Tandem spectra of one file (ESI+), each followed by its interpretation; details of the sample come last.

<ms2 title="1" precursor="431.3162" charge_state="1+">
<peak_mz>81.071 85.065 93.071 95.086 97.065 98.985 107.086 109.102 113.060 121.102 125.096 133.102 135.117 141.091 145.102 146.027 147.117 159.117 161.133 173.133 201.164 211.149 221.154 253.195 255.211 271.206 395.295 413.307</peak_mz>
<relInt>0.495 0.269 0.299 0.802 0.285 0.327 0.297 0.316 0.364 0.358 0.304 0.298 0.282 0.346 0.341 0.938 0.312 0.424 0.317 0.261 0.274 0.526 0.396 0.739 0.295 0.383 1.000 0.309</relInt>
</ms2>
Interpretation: The ion is C27H43O4+. Likely class: Steroids and steroid derivatives. It comes off at 12.3 min.
Peak assignments: 413.307 = C27H41O3+; 395.295 = C27H39O2+; 271.206 = C19H27O+; 255.211 = C19H27+; 253.195 = C19H25+; 221.154 = C14H21O2+; 211.149 = C16H19+; 201.164 = C15H21+; 173.133 = C13H17+; 161.133 = C12H17+; 159.117 = C12H15+; 147.117 = C11H15+; 145.102 = C11H13+; 141.091 = C8H13O2+; 135.117 = C10H15+; 133.102 = C10H13+; 125.096 = C8H13O+; 121.102 = C9H13+; 113.060 = C6H9O2+; 109.102 = C8H13+; 107.086 = C8H11+; 97.065 = C6H9O+; 95.086 = C7H11+; 93.071 = C7H9+; 85.065 = C5H9O+; 81.071 = C6H9+

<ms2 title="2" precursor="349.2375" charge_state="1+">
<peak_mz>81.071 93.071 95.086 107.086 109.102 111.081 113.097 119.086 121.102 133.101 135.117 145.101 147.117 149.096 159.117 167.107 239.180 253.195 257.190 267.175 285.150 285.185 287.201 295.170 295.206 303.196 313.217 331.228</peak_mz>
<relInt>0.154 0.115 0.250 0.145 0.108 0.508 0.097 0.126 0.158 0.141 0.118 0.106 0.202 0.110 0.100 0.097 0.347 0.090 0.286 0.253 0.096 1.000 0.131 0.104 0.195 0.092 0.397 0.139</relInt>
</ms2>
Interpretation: C21H33O4+; most likely C21H32O4 as [M+H]+. No structure assigned. It comes off at 12.3 min.
Peak assignments: 331.228 = C21H31O3+; 313.217 = C21H29O2+; 303.196 = C19H27O3+; 295.206 = C21H27O+; 287.201 = C19H27O2+; 285.185 = C19H25O2+; 267.175 = C19H23O+; 257.190 = C18H25O+; 253.195 = C19H25+; 239.180 = C18H23+; 167.107 = C10H15O2+; 159.117 = C12H15+; 149.096 = C10H13O+; 147.117 = C11H15+; 145.101 = C11H13+; 135.117 = C10H15+; 133.101 = C10H13+; 121.102 = C9H13+; 119.086 = C9H11+; 113.097 = C7H13O+; 111.081 = C7H11O+; 109.102 = C8H13+; 107.086 = C8H11+; 95.086 = C7H11+; 93.071 = C7H9+; 81.071 = C6H9+

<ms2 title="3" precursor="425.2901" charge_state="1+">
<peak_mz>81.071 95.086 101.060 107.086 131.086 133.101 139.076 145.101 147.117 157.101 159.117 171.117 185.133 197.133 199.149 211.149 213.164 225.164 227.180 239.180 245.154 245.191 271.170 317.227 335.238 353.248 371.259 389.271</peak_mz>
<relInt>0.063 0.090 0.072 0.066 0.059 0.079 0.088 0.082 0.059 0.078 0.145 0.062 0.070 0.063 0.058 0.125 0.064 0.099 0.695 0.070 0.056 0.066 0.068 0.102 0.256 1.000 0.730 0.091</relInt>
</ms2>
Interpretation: C24H41O6+; most likely C24H40O6 as [M+H]+. No structure assigned. Likely class: Steroids and steroid derivatives. It comes off at 12.3 min.
Peak assignments: 389.271 = C24H37O4+; 371.259 = C24H35O3+; 353.248 = C24H33O2+; 335.238 = C24H31O+; 245.191 = C17H25O+; 227.180 = C17H23+; 225.164 = C17H21+; 213.164 = C16H21+; 211.149 = C16H19+; 199.149 = C15H19+; 197.133 = C15H17+; 185.133 = C14H17+; 171.117 = C13H15+; 159.117 = C12H15+; 157.101 = C12H13+; 147.117 = C11H15+; 145.101 = C11H13+; 139.076 = C8H11O2+; 133.101 = C10H13+; 131.086 = C10H11+; 107.086 = C8H11+; 101.060 = C5H9O2+; 95.086 = C7H11+; 81.071 = C6H9+
Ranked candidates for C24H40O6 [M+H]+: 17% CC(CCC(=O)O)C1CCC2C3C(O)C(O)C4CC(O)CCC4(C)C3CC(O)C12C; 12% CC(CCC(=O)O)C1(O)CCC2C3C(O)CC4CC(O)CCC4(C)C3CC(O)C21C; 8% CC(CCC(=O)O)C1C(O)CC2C3C(O)CC4CC(O)CCC4(C)C3CC(O)C21C; 8% 1beta-Hydroxycholic acid, CC(CCC(=O)O)C1CCC2C3C(O)CC4CC(O)CC(O)C4(C)C3CC(O)C12C; 55% none of these

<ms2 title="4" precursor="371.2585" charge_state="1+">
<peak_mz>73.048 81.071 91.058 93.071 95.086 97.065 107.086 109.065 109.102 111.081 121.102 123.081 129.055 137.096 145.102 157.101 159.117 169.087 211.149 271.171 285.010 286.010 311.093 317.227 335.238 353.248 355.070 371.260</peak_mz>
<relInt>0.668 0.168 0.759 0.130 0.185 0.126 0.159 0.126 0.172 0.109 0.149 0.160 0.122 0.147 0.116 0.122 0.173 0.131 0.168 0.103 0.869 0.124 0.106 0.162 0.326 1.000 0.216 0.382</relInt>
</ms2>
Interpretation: The ion is C24H35O3+. Likely class: Steroids and steroid derivatives. Possibly formed in the source. It comes off at 12.3 min.
Peak assignments: 371.260 = precursor; 353.248 = C24H33O2+; 335.238 = C24H31O+; 317.227 = C24H29+; 271.171 = C18H23O2+; 211.149 = C16H19+; 169.087 = C9H13O3+; 159.117 = C12H15+; 157.101 = C12H13+; 145.102 = C11H13+; 137.096 = C9H13O+; 129.055 = C6H9O3+; 123.081 = C8H11O+; 121.102 = C9H13+; 111.081 = C7H11O+; 109.102 = C8H13+; 109.065 = C7H9O+; 107.086 = C8H11+; 97.065 = C6H9O+; 95.086 = C7H11+; 93.071 = C7H9+; 81.071 = C6H9+

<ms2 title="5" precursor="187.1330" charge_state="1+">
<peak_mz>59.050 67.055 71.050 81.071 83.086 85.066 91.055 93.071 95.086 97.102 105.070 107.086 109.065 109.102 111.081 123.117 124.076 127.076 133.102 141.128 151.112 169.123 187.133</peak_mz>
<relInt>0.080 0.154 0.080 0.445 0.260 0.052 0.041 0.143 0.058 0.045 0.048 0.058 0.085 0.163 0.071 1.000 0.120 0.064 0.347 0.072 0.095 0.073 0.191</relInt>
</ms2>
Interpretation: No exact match. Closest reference: 3-hydroxy-8-undecenoic acid, CCC=CCCCCC(O)CC(=O)O ([M+H]+ 201.1485), shifted by -14.0157 (-CH2). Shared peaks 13, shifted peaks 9. Likely C10H18O3, observed as [M+H]+. The link is tentative. It comes off at 12.3 min.
Peak assignments: 187.133 = precursor; 169.123 = C10H17O2+; 151.112 = C10H15O+; 141.128 = C9H17O+; 133.102 = C10H13+; 127.076 = C7H11O2+; 123.117 = C9H15+; 109.102 = C8H13+; 109.065 = C7H9O+; 107.086 = C8H11+; 105.070 = C8H9+; 97.102 = C7H13+; 95.086 = C7H11+; 93.071 = C7H9+; 91.055 = C7H7+; 85.066 = C5H9O+; 83.086 = C6H11+; 81.071 = C6H9+; 71.050 = C4H7O+; 67.055 = C5H7+; 59.050 = C3H7O+

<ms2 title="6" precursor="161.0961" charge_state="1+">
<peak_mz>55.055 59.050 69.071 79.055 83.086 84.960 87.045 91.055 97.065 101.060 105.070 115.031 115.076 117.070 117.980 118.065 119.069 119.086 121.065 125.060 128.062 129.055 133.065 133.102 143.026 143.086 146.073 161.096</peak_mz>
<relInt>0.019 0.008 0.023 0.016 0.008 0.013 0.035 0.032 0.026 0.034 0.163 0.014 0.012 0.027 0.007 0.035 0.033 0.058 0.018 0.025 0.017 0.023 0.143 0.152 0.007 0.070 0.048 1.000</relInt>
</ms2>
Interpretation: Ion formula probably C11H13O+. It comes off at 12.3 min.
Peak assignments: 161.096 = precursor; 146.073 = C10H10O+•; 143.086 = C11H11+; 133.102 = C10H13+; 133.065 = C9H9O+; 128.062 = C10H8+•; 121.065 = C8H9O+; 119.086 = C9H11+; 117.070 = C9H9+; 105.070 = C8H9+; 97.065 = C6H9O+; 91.055 = C7H7+; 79.055 = C6H7+; 69.071 = C5H9+; 59.050 = C3H7O+; 55.055 = C4H7+

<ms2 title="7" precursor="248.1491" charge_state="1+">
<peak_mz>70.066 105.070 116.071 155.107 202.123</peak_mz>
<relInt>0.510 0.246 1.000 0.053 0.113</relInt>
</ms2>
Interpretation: The ion is C11H22NO5+. Likely class: Carboxylic acids and derivatives. It comes off at 12.3 min.
Peak assignments: 155.107 = C9H15O2+; 116.071 = C5H10NO2+; 105.070 = C8H9+; 70.066 = C4H8N+

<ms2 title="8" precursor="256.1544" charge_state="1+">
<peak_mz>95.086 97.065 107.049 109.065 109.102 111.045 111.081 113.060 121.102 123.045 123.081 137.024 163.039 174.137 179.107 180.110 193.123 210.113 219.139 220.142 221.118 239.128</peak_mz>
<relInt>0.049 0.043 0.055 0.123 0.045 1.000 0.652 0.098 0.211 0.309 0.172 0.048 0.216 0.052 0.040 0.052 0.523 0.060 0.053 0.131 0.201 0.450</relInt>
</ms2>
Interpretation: C13H22NO4+; most likely C13H18O4 as [M+NH4]+. No structure assigned. It comes off at 12.3 min.
Peak assignments: 239.128 = C13H19O4+; 221.118 = C13H17O3+; 210.113 = C11H16NO3+; 193.123 = C12H17O2+; 179.107 = C11H15O2+; 137.024 = C7H5O3+; 123.081 = C8H11O+; 123.045 = C7H7O2+; 121.102 = C9H13+; 113.060 = C6H9O2+; 111.081 = C7H11O+; 111.045 = C6H7O2+; 109.102 = C8H13+; 109.065 = C7H9O+; 107.049 = C7H7O+; 97.065 = C6H9O+; 95.086 = C7H11+

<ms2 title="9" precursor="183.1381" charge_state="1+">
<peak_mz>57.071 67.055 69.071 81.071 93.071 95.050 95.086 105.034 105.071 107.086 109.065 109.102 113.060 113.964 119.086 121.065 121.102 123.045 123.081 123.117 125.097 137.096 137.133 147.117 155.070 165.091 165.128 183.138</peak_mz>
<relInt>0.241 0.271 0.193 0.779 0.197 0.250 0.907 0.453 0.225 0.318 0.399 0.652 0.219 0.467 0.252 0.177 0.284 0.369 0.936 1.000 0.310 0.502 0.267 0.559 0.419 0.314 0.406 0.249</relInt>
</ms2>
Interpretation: C11H19O2+; most likely C11H18O2 as [M+H]+. No structure assigned. It comes off at 12.3 min.
Peak assignments: 183.138 = precursor; 165.128 = C11H17O+; 147.117 = C11H15+; 137.133 = C10H17+; 137.096 = C9H13O+; 125.097 = C8H13O+; 123.117 = C9H15+; 123.081 = C8H11O+; 121.102 = C9H13+; 121.065 = C8H9O+; 119.086 = C9H11+; 113.060 = C6H9O2+; 109.102 = C8H13+; 109.065 = C7H9O+; 107.086 = C8H11+; 105.071 = C8H9+; 95.086 = C7H11+; 95.050 = C6H7O+; 93.071 = C7H9+; 81.071 = C6H9+; 69.071 = C5H9+; 67.055 = C5H7+; 57.071 = C4H9+

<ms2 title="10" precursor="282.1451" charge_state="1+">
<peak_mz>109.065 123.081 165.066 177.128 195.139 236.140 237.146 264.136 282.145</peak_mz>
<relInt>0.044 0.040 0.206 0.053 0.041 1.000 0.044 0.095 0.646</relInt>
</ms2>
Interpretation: C13H20N3O4+; most likely C13H19N3O4 as [M+H]+. No structure assigned. Likely class: Carboxylic acids and derivatives. It comes off at 12.3 min.
Peak assignments: 282.145 = precursor; 264.136 = C13H18N3O3+; 236.140 = C12H18N3O2+; 195.139 = C12H19O2+; 177.128 = C12H17O+; 165.066 = C8H9N2O2+; 123.081 = C8H11O+; 109.065 = C7H9O+
Ranked candidates for C13H19N3O4 [M+H]+: 47% Cc1nc(=O)[nH]c(C)c1CC(=O)NC(C(=O)O)C(C)C; 5% Cc1nn(C)c(=O)c(C(=O)NC(C(=O)O)C(C)C)c1C; 48% none of these

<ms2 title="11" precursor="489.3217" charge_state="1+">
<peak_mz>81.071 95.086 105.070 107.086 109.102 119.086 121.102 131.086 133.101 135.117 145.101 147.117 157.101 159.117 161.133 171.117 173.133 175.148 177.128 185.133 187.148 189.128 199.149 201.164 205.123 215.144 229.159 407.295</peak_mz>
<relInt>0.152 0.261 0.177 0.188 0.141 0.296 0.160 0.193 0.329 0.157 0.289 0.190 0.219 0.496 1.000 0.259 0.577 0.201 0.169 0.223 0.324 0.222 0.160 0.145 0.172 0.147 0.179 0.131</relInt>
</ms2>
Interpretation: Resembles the [M+H]+ spectrum of 11-Anhydro-16-oxoalisol A (CC(CC(O)C(O)C(C)(C)O)C1=C2C=CC3C4(C)CCC(=O)C(C)(C)C4CCC3(C)C2(C)CC1=O, m/z 487.3418); the precursor differs by +O -CH2. (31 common, 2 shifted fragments) So [M+H]+ of C29H44O6. The link is tentative. It comes off at 12.3 min.
Peak assignments: 229.159 = C16H21O+; 215.144 = C15H19O+; 205.123 = C13H17O2+; 199.149 = C15H19+; 189.128 = C13H17O+; 187.148 = C14H19+; 185.133 = C14H17+; 173.133 = C13H17+; 171.117 = C13H15+; 161.133 = C12H17+; 159.117 = C12H15+; 157.101 = C12H13+; 147.117 = C11H15+; 145.101 = C11H13+; 135.117 = C10H15+; 133.101 = C10H13+; 131.086 = C10H11+; 121.102 = C9H13+; 119.086 = C9H11+; 109.102 = C8H13+; 107.086 = C8H11+; 105.070 = C8H9+; 95.086 = C7H11+; 81.071 = C6H9+

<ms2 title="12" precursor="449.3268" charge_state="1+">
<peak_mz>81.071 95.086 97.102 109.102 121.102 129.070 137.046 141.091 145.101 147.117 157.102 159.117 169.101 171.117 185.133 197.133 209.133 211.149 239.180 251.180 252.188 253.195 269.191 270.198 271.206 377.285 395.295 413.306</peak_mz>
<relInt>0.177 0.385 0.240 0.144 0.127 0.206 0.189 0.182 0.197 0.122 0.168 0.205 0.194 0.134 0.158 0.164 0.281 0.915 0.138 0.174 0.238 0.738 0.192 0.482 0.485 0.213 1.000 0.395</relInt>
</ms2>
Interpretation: The ion is C27H45O5+. Likely class: Steroids and steroid derivatives. It comes off at 12.3 min.
Peak assignments: 413.306 = C27H41O3+; 395.295 = C27H39O2+; 377.285 = C27H37O+; 271.206 = C19H27O+; 270.198 = C19H26O+•; 239.180 = C18H23+; 211.149 = C16H19+; 209.133 = C16H17+; 197.133 = C15H17+; 185.133 = C14H17+; 171.117 = C13H15+; 169.101 = C13H13+; 159.117 = C12H15+; 157.102 = C12H13+; 147.117 = C11H15+; 145.101 = C11H13+; 141.091 = C8H13O2+; 137.046 = C4H9O5+; 129.070 = C10H9+; 121.102 = C9H13+; 109.102 = C8H13+; 97.102 = C7H13+; 95.086 = C7H11+; 81.071 = C6H9+
Ranked candidates: 15% CC(CCCC(C)C1C(O)CC2C3C(O)CC4CC(O)CCC4(C)C3CC(O)C21C)C(=O)O as [M+H-H2O]+; 7% 7beta,12alpha-Dihydroxy-3-oxo-5beta-cholestan-26-oic acid, CC(CCCC(C)C1CCC2C3C(O)CC4CC(=O)CCC4(C)C3CC(O)C12C)C(=O)O as [M+H]+; 78% none of these

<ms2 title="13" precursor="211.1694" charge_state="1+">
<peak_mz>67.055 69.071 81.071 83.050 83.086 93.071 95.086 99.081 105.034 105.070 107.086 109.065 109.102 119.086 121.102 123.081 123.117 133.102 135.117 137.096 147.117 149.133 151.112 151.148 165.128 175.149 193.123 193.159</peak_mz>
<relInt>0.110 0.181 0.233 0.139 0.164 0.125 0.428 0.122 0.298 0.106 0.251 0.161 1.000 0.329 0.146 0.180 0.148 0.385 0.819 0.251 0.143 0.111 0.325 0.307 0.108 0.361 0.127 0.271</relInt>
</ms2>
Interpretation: C13H23O2+; most likely C13H22O2 as [M+H]+. No structure assigned. It comes off at 12.3 min.
Peak assignments: 193.159 = C13H21O+; 175.149 = C13H19+; 165.128 = C11H17O+; 151.148 = C11H19+; 151.112 = C10H15O+; 149.133 = C11H17+; 147.117 = C11H15+; 137.096 = C9H13O+; 135.117 = C10H15+; 133.102 = C10H13+; 123.117 = C9H15+; 123.081 = C8H11O+; 121.102 = C9H13+; 109.102 = C8H13+; 109.065 = C7H9O+; 107.086 = C8H11+; 105.070 = C8H9+; 99.081 = C6H11O+; 95.086 = C7H11+; 93.071 = C7H9+; 83.086 = C6H11+; 83.050 = C5H7O+; 81.071 = C6H9+; 69.071 = C5H9+; 67.055 = C5H7+

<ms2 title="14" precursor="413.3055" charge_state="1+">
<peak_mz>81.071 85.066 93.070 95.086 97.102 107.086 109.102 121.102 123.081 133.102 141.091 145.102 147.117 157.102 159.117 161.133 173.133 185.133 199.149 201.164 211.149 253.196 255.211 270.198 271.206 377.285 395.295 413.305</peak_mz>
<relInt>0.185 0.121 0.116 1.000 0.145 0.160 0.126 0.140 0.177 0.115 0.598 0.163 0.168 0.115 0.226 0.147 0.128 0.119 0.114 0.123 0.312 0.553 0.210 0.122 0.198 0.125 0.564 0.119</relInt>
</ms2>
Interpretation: The ion is C27H41O3+. Likely class: Steroids and steroid derivatives. Possibly formed in the source. It comes off at 12.3 min.
Peak assignments: 413.305 = precursor; 395.295 = C27H39O2+; 377.285 = C27H37O+; 271.206 = C19H27O+; 270.198 = C19H26O+•; 255.211 = C19H27+; 253.196 = C19H25+; 211.149 = C16H19+; 201.164 = C15H21+; 199.149 = C15H19+; 185.133 = C14H17+; 173.133 = C13H17+; 161.133 = C12H17+; 159.117 = C12H15+; 157.102 = C12H13+; 147.117 = C11H15+; 145.102 = C11H13+; 141.091 = C8H13O2+; 133.102 = C10H13+; 123.081 = C8H11O+; 121.102 = C9H13+; 109.102 = C8H13+; 107.086 = C8H11+; 97.102 = C7H13+; 95.086 = C7H11+; 93.070 = C7H9+; 85.066 = C5H9O+; 81.071 = C6H9+

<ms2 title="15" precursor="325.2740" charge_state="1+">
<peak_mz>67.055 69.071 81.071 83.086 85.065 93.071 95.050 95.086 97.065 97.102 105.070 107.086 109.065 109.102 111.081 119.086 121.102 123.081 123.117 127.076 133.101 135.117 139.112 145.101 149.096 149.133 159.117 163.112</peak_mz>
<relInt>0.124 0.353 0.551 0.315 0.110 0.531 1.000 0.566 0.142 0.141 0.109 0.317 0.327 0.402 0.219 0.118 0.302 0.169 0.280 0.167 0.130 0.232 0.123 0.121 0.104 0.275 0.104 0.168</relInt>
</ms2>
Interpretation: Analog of Chaulmoogric Acid (O=C(O)CCCCCCCCCCCCC1C=CCC1); mass difference +44.0262, +C2H4O. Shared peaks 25, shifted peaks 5. Formula C20H36O3, [M+H]+. Treat the relationship as a lead only. It comes off at 12.3 min.
Peak assignments: 163.112 = C11H15O+; 149.133 = C11H17+; 149.096 = C10H13O+; 145.101 = C11H13+; 139.112 = C9H15O+; 135.117 = C10H15+; 133.101 = C10H13+; 127.076 = C7H11O2+; 123.117 = C9H15+; 123.081 = C8H11O+; 121.102 = C9H13+; 119.086 = C9H11+; 111.081 = C7H11O+; 109.102 = C8H13+; 109.065 = C7H9O+; 107.086 = C8H11+; 105.070 = C8H9+; 97.102 = C7H13+; 97.065 = C6H9O+; 95.086 = C7H11+; 95.050 = C6H7O+; 93.071 = C7H9+; 83.086 = C6H11+; 81.071 = C6H9+; 69.071 = C5H9+; 67.055 = C5H7+

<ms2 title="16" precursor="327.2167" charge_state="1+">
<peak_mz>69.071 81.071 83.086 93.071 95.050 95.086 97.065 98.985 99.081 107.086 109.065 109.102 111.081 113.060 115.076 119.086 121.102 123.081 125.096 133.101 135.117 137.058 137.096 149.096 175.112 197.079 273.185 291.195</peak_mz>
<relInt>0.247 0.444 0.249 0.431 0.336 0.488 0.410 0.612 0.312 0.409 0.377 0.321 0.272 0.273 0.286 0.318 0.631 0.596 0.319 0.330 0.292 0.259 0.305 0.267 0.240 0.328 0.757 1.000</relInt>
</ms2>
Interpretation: C18H31O5+; most likely C18H30O5 as [M+H]+. No structure assigned. It comes off at 12.3 min.
Peak assignments: 291.195 = C18H27O3+; 273.185 = C18H25O2+; 175.112 = C12H15O+; 149.096 = C10H13O+; 137.096 = C9H13O+; 135.117 = C10H15+; 133.101 = C10H13+; 125.096 = C8H13O+; 123.081 = C8H11O+; 121.102 = C9H13+; 119.086 = C9H11+; 115.076 = C6H11O2+; 113.060 = C6H9O2+; 111.081 = C7H11O+; 109.102 = C8H13+; 109.065 = C7H9O+; 107.086 = C8H11+; 99.081 = C6H11O+; 97.065 = C6H9O+; 95.086 = C7H11+; 95.050 = C6H7O+; 93.071 = C7H9+; 83.086 = C6H11+; 81.071 = C6H9+; 69.071 = C5H9+

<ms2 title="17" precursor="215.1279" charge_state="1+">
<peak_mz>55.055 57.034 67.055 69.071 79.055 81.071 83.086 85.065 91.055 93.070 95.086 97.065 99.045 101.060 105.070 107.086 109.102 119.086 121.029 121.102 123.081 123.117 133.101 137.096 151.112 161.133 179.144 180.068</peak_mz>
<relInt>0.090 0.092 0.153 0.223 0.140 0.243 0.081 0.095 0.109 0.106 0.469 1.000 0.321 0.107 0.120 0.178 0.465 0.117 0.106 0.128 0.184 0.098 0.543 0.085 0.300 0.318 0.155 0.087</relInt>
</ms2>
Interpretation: C11H19O4+; most likely C11H18O4 as [M+H]+. No structure assigned. It comes off at 12.4 min.
Peak assignments: 151.112 = C10H15O+; 137.096 = C9H13O+; 133.101 = C10H13+; 123.117 = C9H15+; 123.081 = C8H11O+; 121.102 = C9H13+; 119.086 = C9H11+; 109.102 = C8H13+; 107.086 = C8H11+; 105.070 = C8H9+; 101.060 = C5H9O2+; 99.045 = C5H7O2+; 97.065 = C6H9O+; 95.086 = C7H11+; 93.070 = C7H9+; 91.055 = C7H7+; 85.065 = C5H9O+; 83.086 = C6H11+; 81.071 = C6H9+; 79.055 = C6H7+; 69.071 = C5H9+; 67.055 = C5H7+; 57.034 = C3H5O+; 55.055 = C4H7+

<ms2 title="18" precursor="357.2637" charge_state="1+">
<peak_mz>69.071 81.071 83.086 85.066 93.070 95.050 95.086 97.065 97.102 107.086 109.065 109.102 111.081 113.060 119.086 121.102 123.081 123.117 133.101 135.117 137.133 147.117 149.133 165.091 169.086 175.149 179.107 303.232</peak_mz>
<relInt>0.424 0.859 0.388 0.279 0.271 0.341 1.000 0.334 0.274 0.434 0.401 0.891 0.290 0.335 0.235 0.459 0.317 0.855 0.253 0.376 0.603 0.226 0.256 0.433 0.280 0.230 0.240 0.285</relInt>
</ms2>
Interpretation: The ion is C20H37O5+. It comes off at 12.4 min.
Peak assignments: 303.232 = C20H31O2+; 179.107 = C11H15O2+; 175.149 = C13H19+; 169.086 = C9H13O3+; 165.091 = C10H13O2+; 149.133 = C11H17+; 147.117 = C11H15+; 137.133 = C10H17+; 135.117 = C10H15+; 133.101 = C10H13+; 123.117 = C9H15+; 123.081 = C8H11O+; 121.102 = C9H13+; 119.086 = C9H11+; 113.060 = C6H9O2+; 111.081 = C7H11O+; 109.102 = C8H13+; 109.065 = C7H9O+; 107.086 = C8H11+; 97.102 = C7H13+; 97.065 = C6H9O+; 95.086 = C7H11+; 95.050 = C6H7O+; 93.070 = C7H9+; 85.066 = C5H9O+; 83.086 = C6H11+; 81.071 = C6H9+; 69.071 = C5H9+

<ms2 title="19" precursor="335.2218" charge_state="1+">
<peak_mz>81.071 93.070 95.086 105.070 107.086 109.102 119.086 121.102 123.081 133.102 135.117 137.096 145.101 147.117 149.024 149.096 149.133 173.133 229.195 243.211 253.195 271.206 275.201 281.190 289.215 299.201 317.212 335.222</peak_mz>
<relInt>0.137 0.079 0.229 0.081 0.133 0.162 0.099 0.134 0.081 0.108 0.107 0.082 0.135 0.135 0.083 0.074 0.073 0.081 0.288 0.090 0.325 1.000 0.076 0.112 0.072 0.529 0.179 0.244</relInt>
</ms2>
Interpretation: C20H31O4+; most likely C20H30O4 as [M+H]+. No structure assigned. It comes off at 12.4 min.
Peak assignments: 335.222 = precursor; 317.212 = C20H29O3+; 299.201 = C20H27O2+; 281.190 = C20H25O+; 275.201 = C18H27O2+; 271.206 = C19H27O+; 253.195 = C19H25+; 243.211 = C18H27+; 229.195 = C17H25+; 173.133 = C13H17+; 149.133 = C11H17+; 149.096 = C10H13O+; 149.024 = C8H5O3+; 147.117 = C11H15+; 145.101 = C11H13+; 137.096 = C9H13O+; 135.117 = C10H15+; 133.102 = C10H13+; 123.081 = C8H11O+; 121.102 = C9H13+; 119.086 = C9H11+; 109.102 = C8H13+; 107.086 = C8H11+; 105.070 = C8H9+; 95.086 = C7H11+; 93.070 = C7H9+; 81.071 = C6H9+
Ranked candidates for C20H30O4 [M+H]+: 17% C=CC1(C)CC(O)C2(CCC3C(C)(C(=O)O)CCCC3(C)C2=O)C1; 83% none of these

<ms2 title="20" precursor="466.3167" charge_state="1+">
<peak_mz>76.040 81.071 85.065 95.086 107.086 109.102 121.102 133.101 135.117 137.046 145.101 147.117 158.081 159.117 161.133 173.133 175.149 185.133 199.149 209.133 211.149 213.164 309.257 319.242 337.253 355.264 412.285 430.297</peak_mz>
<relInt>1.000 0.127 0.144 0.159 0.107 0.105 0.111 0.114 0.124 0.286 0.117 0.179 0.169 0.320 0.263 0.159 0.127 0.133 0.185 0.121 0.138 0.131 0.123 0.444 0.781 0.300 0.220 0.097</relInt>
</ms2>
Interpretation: [M+H]+ of C26H43NO6. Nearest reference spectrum glycocholic acid, CC(CCC(=O)NCC(=O)O)C1CCC2C3C(O)CC4CC(O)CCC4(C)C3CC(O)C12C; the fit is partial, so an isomer is as likely. The isomer glycohyocholic acid (CC(CCC(=O)NCC(=O)O)C1CCC2C3C(O)C(O)C4CC(O)CCC4(C)C3CCC12C) fits about as well. Class: Lipids and lipid-like molecules / Steroids and steroid derivatives. It comes off at 12.4 min.
Peak assignments: 430.297 = C26H40NO4+; 412.285 = C26H38NO3+; 355.264 = C24H35O2+; 337.253 = C24H33O+; 319.242 = C24H31+; 213.164 = C16H21+; 211.149 = C16H19+; 209.133 = C16H17+; 199.149 = C15H19+; 185.133 = C14H17+; 175.149 = C13H19+; 161.133 = C12H17+; 159.117 = C12H15+; 158.081 = C7H12NO3+; 147.117 = C11H15+; 145.101 = C11H13+; 135.117 = C10H15+; 133.101 = C10H13+; 121.102 = C9H13+; 109.102 = C8H13+; 107.086 = C8H11+; 95.086 = C7H11+; 85.065 = C5H9O+; 81.071 = C6H9+; 76.040 = C2H6NO2+

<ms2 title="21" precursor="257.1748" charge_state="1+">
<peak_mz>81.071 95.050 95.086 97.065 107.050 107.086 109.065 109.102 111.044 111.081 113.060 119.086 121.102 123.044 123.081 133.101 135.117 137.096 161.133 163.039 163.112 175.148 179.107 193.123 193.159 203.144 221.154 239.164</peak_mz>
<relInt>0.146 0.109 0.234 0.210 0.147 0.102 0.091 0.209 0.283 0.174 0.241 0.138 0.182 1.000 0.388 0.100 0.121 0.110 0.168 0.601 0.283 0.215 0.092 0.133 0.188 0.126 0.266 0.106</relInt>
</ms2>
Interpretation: C14H25O4+; most likely C14H24O4 as [M+H]+. No structure assigned. It comes off at 12.4 min.
Peak assignments: 239.164 = C14H23O3+; 221.154 = C14H21O2+; 203.144 = C14H19O+; 193.159 = C13H21O+; 193.123 = C12H17O2+; 179.107 = C11H15O2+; 175.148 = C13H19+; 163.112 = C11H15O+; 161.133 = C12H17+; 137.096 = C9H13O+; 135.117 = C10H15+; 133.101 = C10H13+; 123.081 = C8H11O+; 123.044 = C7H7O2+; 121.102 = C9H13+; 119.086 = C9H11+; 113.060 = C6H9O2+; 111.081 = C7H11O+; 111.044 = C6H7O2+; 109.102 = C8H13+; 109.065 = C7H9O+; 107.086 = C8H11+; 107.050 = C7H7O+; 97.065 = C6H9O+; 95.086 = C7H11+; 95.050 = C6H7O+; 81.071 = C6H9+

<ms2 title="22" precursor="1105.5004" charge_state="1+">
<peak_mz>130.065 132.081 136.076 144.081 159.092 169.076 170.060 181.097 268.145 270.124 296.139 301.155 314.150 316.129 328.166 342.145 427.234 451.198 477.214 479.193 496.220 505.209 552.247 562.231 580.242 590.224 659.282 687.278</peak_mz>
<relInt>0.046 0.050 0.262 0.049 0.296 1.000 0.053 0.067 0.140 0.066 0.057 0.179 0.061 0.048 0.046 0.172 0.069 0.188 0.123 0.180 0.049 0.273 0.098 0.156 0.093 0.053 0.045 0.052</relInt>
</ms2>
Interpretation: Best formula C56H68N10O14 as [M+H]+; not identified further. It comes off at 12.4 min.
Peak assignments: 270.124 = C15H16N3O2+; 268.145 = C16H18N3O+; 181.097 = C9H13N2O2+; 170.060 = C11H8NO+; 169.076 = C11H9N2+; 159.092 = C10H11N2+; 144.081 = C10H10N+; 136.076 = C8H10NO+; 132.081 = C9H10N+; 130.065 = C9H8N+

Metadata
Sample origin: Mus musculus
Instrument: Q-Exactive
Preparation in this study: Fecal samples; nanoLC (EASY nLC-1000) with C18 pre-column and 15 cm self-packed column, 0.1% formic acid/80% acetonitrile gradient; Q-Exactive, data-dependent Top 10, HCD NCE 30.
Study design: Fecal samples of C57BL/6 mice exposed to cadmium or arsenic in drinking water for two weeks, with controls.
Sample: time: 2 weeks exposure; strain: C57BL/6; medium: drinking water; method: nanoLC Q-Exactive positive DDA; material: feces
Project: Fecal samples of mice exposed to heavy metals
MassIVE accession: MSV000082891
